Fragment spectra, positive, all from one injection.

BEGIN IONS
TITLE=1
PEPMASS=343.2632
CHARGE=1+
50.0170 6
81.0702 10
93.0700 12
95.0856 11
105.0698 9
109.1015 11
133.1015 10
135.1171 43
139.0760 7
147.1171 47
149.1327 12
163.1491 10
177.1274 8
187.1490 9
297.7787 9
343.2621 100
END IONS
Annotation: Composition C23H35O2+; not identified further. (p = 0.95). tR 3.9 min.
Annotated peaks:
  343.2621 = C23H35O2+ precursor
  187.1490 = C14H19+
  177.1274 = C12H17O+
  163.1491 = C12H19+
  149.1327 = C11H17+
  147.1171 = C11H15+
  139.0760 = C8H11O2+
  135.1171 = C10H15+
  133.1015 = C10H13+
  109.1015 = C8H13+
  105.0698 = C8H9+
  95.0856 = C7H11+
  93.0700 = C7H9+
  81.0702 = C6H9+
Structure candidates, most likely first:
  CC12CCC(O)CC1CCC1C2CCC23CC4CC4C(=O)C2CCC13 as [M+H]+, p=13%
  CC(CCC(=O)O)C1CCC2C3CC=C4CC(O)CCC4C3CCC12C as [M+H-H2O]+, p=10%
  CC1CCC2(C)C(=CCC3C2CCC2(C)C3CCC23CCC(=O)O3)C1 as [M+H]+, p=5%
  something else, p=72%

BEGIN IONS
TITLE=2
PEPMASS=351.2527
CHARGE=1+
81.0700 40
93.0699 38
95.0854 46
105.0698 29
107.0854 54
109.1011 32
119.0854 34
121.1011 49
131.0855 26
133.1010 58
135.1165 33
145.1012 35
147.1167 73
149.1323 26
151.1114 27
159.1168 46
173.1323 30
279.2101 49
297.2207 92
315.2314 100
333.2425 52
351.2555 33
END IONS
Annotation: Likely formula C21H34O4 ([M+H]+, ion C21H35O4+). Likely class: Steroids and steroid derivatives. (p = 0.95). tR 4.0 min.
Annotated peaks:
  351.2555 = C21H35O4+ precursor
  333.2425 = C21H33O3+ loss of H2O
  315.2314 = C21H31O2+ loss of 2 H2O
  297.2207 = C21H29O+ loss of 3 H2O
  279.2101 = C21H27+ loss of H8O4
  173.1323 = C13H17+
  159.1168 = C12H15+
  151.1114 = C10H15O+
  149.1323 = C11H17+
  147.1167 = C11H15+
  145.1012 = C11H13+
  135.1165 = C10H15+
  133.1010 = C10H13+
  131.0855 = C10H11+
  121.1011 = C9H13+
  119.0854 = C9H11+
  109.1011 = C8H13+
  107.0854 = C8H11+
  105.0698 = C8H9+
  95.0854 = C7H11+
  93.0699 = C7H9+
  81.0700 = C6H9+
Structure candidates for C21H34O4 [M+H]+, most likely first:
  3alpha,20alpha,21-Trihydroxy-5beta-pregnane-11-one, CC12CC(=O)C3C(CCC4CC(O)CCC43C)C1CCC2C(O)CO, p=30%
  Pregnanetriolone, CC(O)C1(O)CCC2C3CCC4CC(O)CCC4(C)C3C(=O)CC21C, p=7%
  something else, p=63%

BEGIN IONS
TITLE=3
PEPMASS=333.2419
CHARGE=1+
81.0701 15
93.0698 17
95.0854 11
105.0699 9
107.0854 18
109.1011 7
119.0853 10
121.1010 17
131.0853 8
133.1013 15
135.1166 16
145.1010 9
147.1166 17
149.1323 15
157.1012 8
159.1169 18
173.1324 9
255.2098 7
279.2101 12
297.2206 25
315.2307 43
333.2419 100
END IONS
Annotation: Composition C21H33O3+; not identified further. Likely class: Steroids and steroid derivatives. (p = 1.00). tR 4.0 min.
Annotated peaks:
  333.2419 = C21H33O3+ precursor
  315.2307 = C21H31O2+ loss of H2O
  297.2206 = C21H29O+ loss of 2 H2O
  279.2101 = C21H27+ loss of 3 H2O
  255.2098 = C19H27+ loss of C2H6O3
  173.1324 = C13H17+
  159.1169 = C12H15+
  157.1012 = C12H13+
  149.1323 = C11H17+
  147.1166 = C11H15+
  145.1010 = C11H13+
  135.1166 = C10H15+
  133.1013 = C10H13+
  131.0853 = C10H11+
  121.1010 = C9H13+
  119.0853 = C9H11+
  109.1011 = C8H13+
  107.0854 = C8H11+
  105.0699 = C8H9+
  95.0854 = C7H11+
  93.0698 = C7H9+
  81.0701 = C6H9+

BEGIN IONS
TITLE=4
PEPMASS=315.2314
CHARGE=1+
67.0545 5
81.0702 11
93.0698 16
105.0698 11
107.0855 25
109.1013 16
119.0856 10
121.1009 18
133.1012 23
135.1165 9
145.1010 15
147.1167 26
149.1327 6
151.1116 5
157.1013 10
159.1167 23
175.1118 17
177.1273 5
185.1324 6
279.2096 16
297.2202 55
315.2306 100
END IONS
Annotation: Composition C21H31O2+; not identified further. (p = 1.00). tR 4.0 min.
Annotated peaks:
  315.2306 = C21H31O2+ precursor
  297.2202 = C21H29O+ loss of H2O
  279.2096 = C21H27+ loss of 2 H2O
  185.1324 = C14H17+
  177.1273 = C12H17O+
  175.1118 = C12H15O+
  159.1167 = C12H15+
  157.1013 = C12H13+
  151.1116 = C10H15O+
  149.1327 = C11H17+
  147.1167 = C11H15+
  145.1010 = C11H13+
  135.1165 = C10H15+
  133.1012 = C10H13+
  121.1009 = C9H13+
  119.0856 = C9H11+
  109.1013 = C8H13+
  107.0855 = C8H11+
  105.0698 = C8H9+
  93.0698 = C7H9+
  81.0702 = C6H9+
  67.0545 = C5H7+

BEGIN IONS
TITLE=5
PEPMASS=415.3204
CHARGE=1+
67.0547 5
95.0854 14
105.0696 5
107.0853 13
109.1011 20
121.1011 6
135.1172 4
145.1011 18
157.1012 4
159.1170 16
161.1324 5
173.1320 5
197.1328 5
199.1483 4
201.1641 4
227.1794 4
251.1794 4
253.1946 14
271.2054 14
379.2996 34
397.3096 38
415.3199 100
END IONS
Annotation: Composition C27H43O3+; not identified further. (p = 1.00). tR 4.0 min.
Annotated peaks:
  415.3199 = C27H43O3+ precursor
  397.3096 = C27H41O2+ loss of H2O
  379.2996 = C27H39O+ loss of 2 H2O
  271.2054 = C19H27O+
  253.1946 = C19H25+
  227.1794 = C17H23+
  201.1641 = C15H21+
  199.1483 = C15H19+
  197.1328 = C15H17+
  173.1320 = C13H17+
  161.1324 = C12H17+
  159.1170 = C12H15+
  157.1012 = C12H13+
  145.1011 = C11H13+
  135.1172 = C10H15+
  121.1011 = C9H13+
  109.1011 = C8H13+
  107.0853 = C8H11+
  105.0696 = C8H9+
  95.0854 = C7H11+
  67.0547 = C5H7+

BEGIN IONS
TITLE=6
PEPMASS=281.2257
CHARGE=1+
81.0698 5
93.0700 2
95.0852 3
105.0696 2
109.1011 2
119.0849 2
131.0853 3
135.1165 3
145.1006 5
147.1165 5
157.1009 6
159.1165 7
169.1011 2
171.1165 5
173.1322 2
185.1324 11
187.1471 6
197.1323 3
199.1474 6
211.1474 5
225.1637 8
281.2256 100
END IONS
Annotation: Composition C21H29+; not identified further. (p = 1.00). tR 4.0 min.
Annotated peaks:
  281.2256 = C21H29+ precursor
  225.1637 = C17H21+ loss of C4H8
  211.1474 = C16H19+ loss of C5H10
  199.1474 = C15H19+ loss of C6H10
  197.1323 = C15H17+ loss of C6H12
  187.1471 = C14H19+ loss of C7H10
  185.1324 = C14H17+ loss of C7H12
  173.1322 = C13H17+
  171.1165 = C13H15+
  169.1011 = C13H13+
  159.1165 = C12H15+
  157.1009 = C12H13+
  147.1165 = C11H15+
  145.1006 = C11H13+
  135.1165 = C10H15+
  131.0853 = C10H11+
  119.0849 = C9H11+
  109.1011 = C8H13+
  105.0696 = C8H9+
  95.0852 = C7H11+
  93.0700 = C7H9+
  81.0698 = C6H9+

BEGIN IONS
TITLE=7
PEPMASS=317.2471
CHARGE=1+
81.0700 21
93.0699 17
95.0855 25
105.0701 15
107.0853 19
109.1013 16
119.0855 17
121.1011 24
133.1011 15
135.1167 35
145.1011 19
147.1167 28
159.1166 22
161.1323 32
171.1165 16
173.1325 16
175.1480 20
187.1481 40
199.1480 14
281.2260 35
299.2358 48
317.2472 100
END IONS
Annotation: Likely formula C21H32O2 ([M+H]+, ion C21H33O2+). Likely class: Steroids and steroid derivatives. (p = 0.82). tR 4.0 min.
Annotated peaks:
  317.2472 = C21H33O2+ precursor
  299.2358 = C21H31O+ loss of H2O
  281.2260 = C21H29+ loss of 2 H2O
  199.1480 = C15H19+
  187.1481 = C14H19+
  175.1480 = C13H19+
  173.1325 = C13H17+
  171.1165 = C13H15+
  161.1323 = C12H17+
  159.1166 = C12H15+
  147.1167 = C11H15+
  145.1011 = C11H13+
  135.1167 = C10H15+
  133.1011 = C10H13+
  121.1011 = C9H13+
  119.0855 = C9H11+
  109.1013 = C8H13+
  107.0853 = C8H11+
  105.0701 = C8H9+
  95.0855 = C7H11+
  93.0699 = C7H9+
  81.0700 = C6H9+
Structure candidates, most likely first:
  CC(=O)C1=CCC2C3CCC4CC(O)CCC4(C)C3CCC12C as [M+H]+, p=23%
  CC(=O)C1(O)CCC2C3CCC4CC(O)CCC4(C)C3CCC21C as [M+H-H2O]+, p=5%
  3alpha,12alpha-Dihydroxy-5beta-pregnan-20-one, CC(=O)C1CCC2C3CCC4CC(O)CCC4(C)C3CC(O)C12C as [M+H-H2O]+, p=3%
  something else, p=69%

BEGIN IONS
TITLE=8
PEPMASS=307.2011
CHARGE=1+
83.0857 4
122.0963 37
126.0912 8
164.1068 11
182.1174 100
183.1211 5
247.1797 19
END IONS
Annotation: Best ion formula, uncertain: C17H27N2O3+. (p = 0.51). tR 4.1 min.
Annotated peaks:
  247.1797 = C15H23N2O+ loss of C2H4O2
  182.1174 = C10H16NO2+
  164.1068 = C10H14NO+
  126.0912 = C7H12NO+
  122.0963 = C8H12N+
  83.0857 = C6H11+

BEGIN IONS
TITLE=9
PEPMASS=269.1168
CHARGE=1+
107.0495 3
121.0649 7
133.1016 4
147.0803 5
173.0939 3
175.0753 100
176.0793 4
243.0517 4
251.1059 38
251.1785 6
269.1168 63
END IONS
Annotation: Composition C17H17O3+; not identified further. (p = 1.00). tR 4.1 min.
Annotated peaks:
  269.1168 = C17H17O3+ precursor
  251.1059 = C17H15O2+ loss of H2O
  175.0753 = C11H11O2+ loss of C6H6O
  147.0803 = C10H11O+
  121.0649 = C8H9O+

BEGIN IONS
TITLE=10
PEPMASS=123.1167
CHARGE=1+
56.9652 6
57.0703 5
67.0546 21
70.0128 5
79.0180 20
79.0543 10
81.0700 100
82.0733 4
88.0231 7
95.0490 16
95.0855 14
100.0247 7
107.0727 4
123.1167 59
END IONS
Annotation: Composition C9H15+; not identified further. (p = 1.00). tR 4.1 min.
Annotated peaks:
  123.1167 = C9H15+ precursor
  95.0855 = C7H11+ loss of C2H4
  81.0700 = C6H9+ loss of C3H6
  79.0543 = C6H7+ loss of C3H8
  67.0546 = C5H7+ loss of C4H8
  57.0703 = C4H9+ loss of C5H6

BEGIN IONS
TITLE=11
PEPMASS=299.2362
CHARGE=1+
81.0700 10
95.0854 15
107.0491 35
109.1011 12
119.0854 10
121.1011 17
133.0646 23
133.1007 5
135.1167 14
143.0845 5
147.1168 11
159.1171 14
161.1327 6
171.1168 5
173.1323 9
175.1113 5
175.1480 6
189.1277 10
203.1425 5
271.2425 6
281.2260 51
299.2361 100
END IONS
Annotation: Composition C21H31O+; not identified further. (p = 1.00). tR 4.2 min.
Annotated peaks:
  299.2361 = C21H31O+ precursor
  281.2260 = C21H29+ loss of H2O
  271.2425 = C20H31+ loss of CO
  203.1425 = C14H19O+ loss of C7H12
  189.1277 = C13H17O+
  175.1480 = C13H19+
  175.1113 = C12H15O+
  173.1323 = C13H17+
  171.1168 = C13H15+
  161.1327 = C12H17+
  159.1171 = C12H15+
  147.1168 = C11H15+
  143.0845 = C11H11+
  135.1167 = C10H15+
  133.1007 = C10H13+
  133.0646 = C9H9O+
  121.1011 = C9H13+
  119.0854 = C9H11+
  109.1011 = C8H13+
  107.0491 = C7H7O+
  95.0854 = C7H11+
  81.0700 = C6H9+

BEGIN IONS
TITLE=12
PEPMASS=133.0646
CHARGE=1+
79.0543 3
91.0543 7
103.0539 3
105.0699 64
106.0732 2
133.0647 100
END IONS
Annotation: Composition C9H9O+; not identified further. (p = 1.00). tR 4.2 min.
Annotated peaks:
  133.0647 = C9H9O+ precursor
  105.0699 = C8H9+ loss of CO
  103.0539 = C8H7+ loss of CH2O
  91.0543 = C7H7+ loss of C2H2O
  79.0543 = C6H7+ loss of C3H2O

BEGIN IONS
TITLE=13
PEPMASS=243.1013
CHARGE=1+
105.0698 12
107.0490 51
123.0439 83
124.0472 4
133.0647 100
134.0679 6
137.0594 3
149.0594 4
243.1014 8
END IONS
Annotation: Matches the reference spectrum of Equol. Formula C15H14O3, ion [M+H]+, structure Oc1ccc(C2COc3cc(O)ccc3C2)cc1. tR 4.2 min.
Annotated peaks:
  243.1014 = C15H15O3+ precursor
  149.0594 = C9H9O2+ (piece *C1COc2cc(O)ccc2C1)
  137.0594 = C8H9O2+
  133.0647 = C9H9O+
  123.0439 = C7H7O2+
  107.0490 = C7H7O+ hydroxybenzyl
  105.0698 = C8H9+

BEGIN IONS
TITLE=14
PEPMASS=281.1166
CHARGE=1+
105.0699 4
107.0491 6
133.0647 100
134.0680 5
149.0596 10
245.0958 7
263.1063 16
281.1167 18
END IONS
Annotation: Composition C18H17O3+; not identified further. (p = 0.98). tR 4.2 min.
Annotated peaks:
  281.1167 = C18H17O3+ precursor
  263.1063 = C18H15O2+ loss of H2O
  245.0958 = C18H13O+ loss of 2 H2O
  149.0596 = C9H9O2+
  133.0647 = C9H9O+
  107.0491 = C7H7O+
Structure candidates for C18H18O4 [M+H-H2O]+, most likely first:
  Enterolactone, O=C1OCC(Cc2cccc(O)c2)C1Cc1cccc(O)c1, p=30%
  something else, p=70%

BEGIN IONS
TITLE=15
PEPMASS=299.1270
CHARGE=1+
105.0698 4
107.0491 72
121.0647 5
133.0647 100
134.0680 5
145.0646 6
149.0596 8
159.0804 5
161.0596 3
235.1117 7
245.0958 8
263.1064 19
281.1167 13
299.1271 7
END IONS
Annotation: Enterolactone, C18H18O4, [M+H]+, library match (level 2). SMILES O=C1OCC(Cc2cccc(O)c2)C1Cc1cccc(O)c1. tR 4.2 min.
Annotated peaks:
  299.1271 = C18H19O4+ precursor
  281.1167 = C18H17O3+ loss of H2O
  263.1064 = C18H15O2+ loss of 2 H2O
  245.0958 = C18H13O+ loss of 3 H2O
  235.1117 = C17H15O+ loss of CH2O2 + H2O
  161.0596 = C10H9O2+
  159.0804 = C11H11O+
  149.0596 = C9H9O2+
  145.0646 = C10H9O+
  133.0647 = C9H9O+
  121.0647 = C8H9O+
  107.0491 = C7H7O+ (piece *Cc1cccc(O)c1)
  105.0698 = C8H9+

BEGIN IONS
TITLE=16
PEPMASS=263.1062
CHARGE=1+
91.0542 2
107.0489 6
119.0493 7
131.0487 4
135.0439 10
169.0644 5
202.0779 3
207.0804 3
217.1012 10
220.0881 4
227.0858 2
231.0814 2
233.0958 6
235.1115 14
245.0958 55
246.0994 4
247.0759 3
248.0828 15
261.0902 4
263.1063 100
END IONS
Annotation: Composition C18H15O2+; not identified further. (p = 1.00). tR 4.2 min.
Annotated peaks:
  263.1063 = C18H15O2+ precursor
  248.0828 = C17H12O2+•
  247.0759 = C17H11O2+ loss of CH4
  245.0958 = C18H13O+ loss of H2O
  235.1115 = C17H15O+ loss of CO
  233.0958 = C17H13O+ loss of CH2O
  217.1012 = C17H13+ loss of CH2O2
  207.0804 = C15H11O+ loss of C3H4O
  169.0644 = C12H9O+ loss of C6H6O
  135.0439 = C8H7O2+
  131.0487 = C9H7O+
  119.0493 = C8H7O+
  107.0489 = C7H7O+

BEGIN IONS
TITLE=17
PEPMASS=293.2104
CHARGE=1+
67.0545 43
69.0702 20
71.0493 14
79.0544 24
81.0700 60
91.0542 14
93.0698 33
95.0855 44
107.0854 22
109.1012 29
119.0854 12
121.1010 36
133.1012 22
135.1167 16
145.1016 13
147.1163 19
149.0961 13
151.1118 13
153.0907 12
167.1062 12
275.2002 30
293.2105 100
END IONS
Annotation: Composition C18H29O3+; not identified further. (p = 1.00). tR 4.3 min.
Annotated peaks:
  293.2105 = C18H29O3+ precursor
  275.2002 = C18H27O2+ loss of H2O
  167.1062 = C10H15O2+
  153.0907 = C9H13O2+
  151.1118 = C10H15O+
  149.0961 = C10H13O+
  147.1163 = C11H15+
  145.1016 = C11H13+
  135.1167 = C10H15+
  133.1012 = C10H13+
  121.1010 = C9H13+
  119.0854 = C9H11+
  109.1012 = C8H13+
  107.0854 = C8H11+
  95.0855 = C7H11+
  93.0698 = C7H9+
  91.0542 = C7H7+
  81.0700 = C6H9+
  79.0544 = C6H7+
  71.0493 = C4H7O+
  69.0702 = C5H9+
  67.0545 = C5H7+

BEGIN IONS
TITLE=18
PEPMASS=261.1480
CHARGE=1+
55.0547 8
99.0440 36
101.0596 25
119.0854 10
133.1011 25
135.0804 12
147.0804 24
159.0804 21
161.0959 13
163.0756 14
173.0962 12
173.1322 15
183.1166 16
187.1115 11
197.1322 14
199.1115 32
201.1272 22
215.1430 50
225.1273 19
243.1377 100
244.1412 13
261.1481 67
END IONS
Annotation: Likely formula C16H20O3 ([M+H]+, ion C16H21O3+). (p = 0.81). tR 4.3 min.
Annotated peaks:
  261.1481 = C16H21O3+ precursor
  243.1377 = C16H19O2+ loss of H2O
  225.1273 = C16H17O+ loss of 2 H2O
  215.1430 = C15H19O+ loss of CH2O2
  201.1272 = C14H17O+ loss of C2H4O2
  199.1115 = C14H15O+ loss of C2H6O2
  197.1322 = C15H17+ loss of CH2O2 + H2O
  187.1115 = C13H15O+ loss of C3H6O2
  183.1166 = C14H15+ loss of C2H6O3
  173.1322 = C13H17+ loss of C3H4O3
  173.0962 = C12H13O+ loss of C4H8O2
  163.0756 = C10H11O2+ loss of C6H10O
  161.0959 = C11H13O+
  159.0804 = C11H11O+
  147.0804 = C10H11O+
  135.0804 = C9H11O+
  133.1011 = C10H13+
  119.0854 = C9H11+
  101.0596 = C5H9O2+
  99.0440 = C5H7O2+
  55.0547 = C4H7+
Structure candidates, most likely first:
  CC(O)C=CC1C=CC(=O)C1=CCCCCCC(=O)O as [M+H-H2O]+, p=7%
  CC=CCC1C=CC(=O)C1=CCC1CCCC(=O)O1 as [M+H]+, p=5%
  something else, p=88%

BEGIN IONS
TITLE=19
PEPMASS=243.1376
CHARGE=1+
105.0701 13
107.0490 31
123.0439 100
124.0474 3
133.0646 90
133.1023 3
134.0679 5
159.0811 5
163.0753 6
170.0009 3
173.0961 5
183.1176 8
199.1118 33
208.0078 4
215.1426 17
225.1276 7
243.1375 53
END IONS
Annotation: Composition C16H19O2+; not identified further. (p = 1.00). tR 4.3 min.
Annotated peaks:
  243.1375 = C16H19O2+ precursor
  225.1276 = C16H17O+ loss of H2O
  215.1426 = C15H19O+ loss of CO
  199.1118 = C14H15O+ loss of C2H4O
  183.1176 = C14H15+ loss of C2H4O2
  173.0961 = C12H13O+ loss of C4H6O
  163.0753 = C10H11O2+ loss of C6H8
  159.0811 = C11H11O+ loss of C5H8O
  133.0646 = C9H9O+
  123.0439 = C7H7O2+
  107.0490 = C7H7O+
  105.0701 = C8H9+

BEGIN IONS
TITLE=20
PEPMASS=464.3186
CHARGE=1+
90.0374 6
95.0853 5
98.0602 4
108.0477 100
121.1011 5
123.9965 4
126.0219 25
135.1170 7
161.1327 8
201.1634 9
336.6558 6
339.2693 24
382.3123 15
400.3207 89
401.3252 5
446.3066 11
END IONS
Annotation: Best ion formula, uncertain: C27H46NO3S+. (p = 0.75). tR 4.3 min.
Annotated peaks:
  400.3207 = C26H42NO2+ loss of CH4OS
  382.3123 = C23H44NOS+ loss of C4H2O2
  339.2693 = C24H35O+
  201.1634 = C15H21+
  161.1327 = C12H17+
  135.1170 = C10H15+
  126.0219 = C2H8NO3S+
  121.1011 = C9H13+
  108.0477 = C3H10NOS+
  98.0602 = C5H8NO+
  95.0853 = C7H11+
  90.0374 = C3H8NS+
Structure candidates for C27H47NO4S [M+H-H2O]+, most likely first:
  CC(CCC(=O)NCCS(C)=O)C1CCC2C3C(O)CC4CC(O)CCC4(C)C3CCC12C, p=17%
  CC(CCC(=O)NCCS(C)=O)C1CCC2C3CC(O)C4CC(O)CCC4(C)C3CCC12C (in silico), p=12%
  something else, p=71%

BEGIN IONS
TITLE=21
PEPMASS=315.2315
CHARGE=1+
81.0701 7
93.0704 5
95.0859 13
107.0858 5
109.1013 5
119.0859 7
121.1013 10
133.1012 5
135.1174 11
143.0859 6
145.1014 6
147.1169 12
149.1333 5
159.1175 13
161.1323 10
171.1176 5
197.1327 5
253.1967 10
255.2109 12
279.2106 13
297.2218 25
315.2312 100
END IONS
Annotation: Composition C21H31O2+; not identified further. (p = 1.00). tR 4.3 min.
Annotated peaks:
  315.2312 = C21H31O2+ precursor
  297.2218 = C21H29O+ loss of H2O
  279.2106 = C21H27+ loss of 2 H2O
  255.2109 = C19H27+ loss of C2H4O2
  197.1327 = C15H17+
  171.1176 = C13H15+
  161.1323 = C12H17+
  159.1175 = C12H15+
  149.1333 = C11H17+
  147.1169 = C11H15+
  145.1014 = C11H13+
  143.0859 = C11H11+
  135.1174 = C10H15+
  133.1012 = C10H13+
  121.1013 = C9H13+
  119.0859 = C9H11+
  109.1013 = C8H13+
  107.0858 = C8H11+
  95.0859 = C7H11+
  93.0704 = C7H9+
  81.0701 = C6H9+
Structure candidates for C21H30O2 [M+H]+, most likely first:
  CC(=O)C1CCC2=C3CC=C4CC(O)CCC4(C)C3CCC21C, p=24%
  something else, p=76%

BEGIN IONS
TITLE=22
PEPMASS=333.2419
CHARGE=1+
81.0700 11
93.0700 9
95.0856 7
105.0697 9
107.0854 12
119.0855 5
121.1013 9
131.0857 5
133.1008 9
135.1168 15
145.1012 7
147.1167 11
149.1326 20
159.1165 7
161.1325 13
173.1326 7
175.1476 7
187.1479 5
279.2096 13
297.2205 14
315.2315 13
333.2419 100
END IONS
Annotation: Likely formula C21H32O3 ([M+H]+, ion C21H33O3+). (p = 0.93). tR 4.4 min.
Annotated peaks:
  333.2419 = C21H33O3+ precursor
  315.2315 = C21H31O2+ loss of H2O
  297.2205 = C21H29O+ loss of 2 H2O
  279.2096 = C21H27+ loss of 3 H2O
  187.1479 = C14H19+
  175.1476 = C13H19+
  173.1326 = C13H17+
  161.1325 = C12H17+
  159.1165 = C12H15+
  149.1326 = C11H17+
  147.1167 = C11H15+
  145.1012 = C11H13+
  135.1168 = C10H15+
  133.1008 = C10H13+
  131.0857 = C10H11+
  121.1013 = C9H13+
  119.0855 = C9H11+
  107.0854 = C8H11+
  105.0697 = C8H9+
  95.0856 = C7H11+
  93.0700 = C7H9+
  81.0700 = C6H9+
Structure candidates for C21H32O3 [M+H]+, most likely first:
  CC12CCC3C(CCC4CC(O)CCC43C)C1CC=C2C(=O)CO (in silico), p=10%
  Alfaxalone, CC(=O)C1CCC2C3CCC4CC(O)CCC4(C)C3C(=O)CC12C, p=7%
  CC(=O)C1=CC(O)C2C3CCC4CC(O)CCC4(C)C3CCC12C, p=6%
  CC(=O)C1CC2C3CCC4CC(O)CCC4(C)C3CCC2(C)C1=O, p=4%
  CC(=O)C12OC1CC1C3CCC4CC(O)CCC4(C)C3CCC12C, p=3%
  something else, p=70%

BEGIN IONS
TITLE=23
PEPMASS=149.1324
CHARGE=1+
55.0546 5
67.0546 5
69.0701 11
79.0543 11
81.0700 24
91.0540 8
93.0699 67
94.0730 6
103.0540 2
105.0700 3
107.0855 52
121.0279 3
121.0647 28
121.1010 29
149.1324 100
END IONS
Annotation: Composition C11H17+; not identified further. (p = 1.00). tR 4.4 min.
Annotated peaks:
  149.1324 = C11H17+ precursor
  121.1010 = C9H13+ loss of C2H4
  107.0855 = C8H11+ loss of C3H6
  93.0699 = C7H9+ loss of C4H8
  91.0540 = C7H7+ loss of C4H10
  81.0700 = C6H9+ loss of C5H8
  79.0543 = C6H7+ loss of C5H10
  69.0701 = C5H9+ loss of C6H8
  67.0546 = C5H7+ loss of C6H10
  55.0546 = C4H7+ loss of C7H10

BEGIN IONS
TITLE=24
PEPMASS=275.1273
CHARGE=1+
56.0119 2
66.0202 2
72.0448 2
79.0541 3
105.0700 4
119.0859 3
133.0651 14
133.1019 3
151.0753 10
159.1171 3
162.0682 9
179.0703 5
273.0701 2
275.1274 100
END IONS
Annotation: Composition C16H19O4+; not identified further. (p = 0.99). tR 4.4 min.
Annotated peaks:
  275.1274 = C16H19O4+ precursor
  179.0703 = C10H11O3+ loss of C6H8O
  162.0682 = C10H10O2+•
  159.1171 = C12H15+
  151.0753 = C9H11O2+
  133.1019 = C10H13+
  133.0651 = C9H9O+
  119.0859 = C9H11+
  105.0700 = C8H9+
  79.0541 = C6H7+

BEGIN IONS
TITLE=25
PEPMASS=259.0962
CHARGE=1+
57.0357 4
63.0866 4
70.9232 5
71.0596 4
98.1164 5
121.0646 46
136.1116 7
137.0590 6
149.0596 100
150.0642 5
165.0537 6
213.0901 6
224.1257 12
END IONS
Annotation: Best structure, with high confidence: O-Desmethylangolensin, CC(C(=O)c1ccc(O)cc1O)c1ccc(O)cc1 (C15H14O4, [M+H]+). Likely class: Stilbenes. (p = 0.94). tR 4.5 min.
Annotated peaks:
  213.0901 = C14H13O2+ loss of CH2O2
  165.0537 = C9H9O3+ (piece *C(C)C(=O)c1ccc(O)cc1O)
  149.0596 = C9H9O2+ (piece *C(=O)C(C)c1ccc(O)cc1)
  137.0590 = C8H9O2+
  121.0646 = C8H9O+ (piece *C(C)c1ccc(O)cc1)
Structure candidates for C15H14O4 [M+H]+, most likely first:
  O-Desmethylangolensin, CC(C(=O)c1ccc(O)cc1O)c1ccc(O)cc1, p=94%
  something else, p=6%

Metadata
Sample origin: Rattus
MS platform: Q Exactive
Preparation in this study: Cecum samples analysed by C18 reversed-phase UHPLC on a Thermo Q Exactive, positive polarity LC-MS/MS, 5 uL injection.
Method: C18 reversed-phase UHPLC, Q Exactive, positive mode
Material: cecum
Project: SEED - Rat Cecum
Accession: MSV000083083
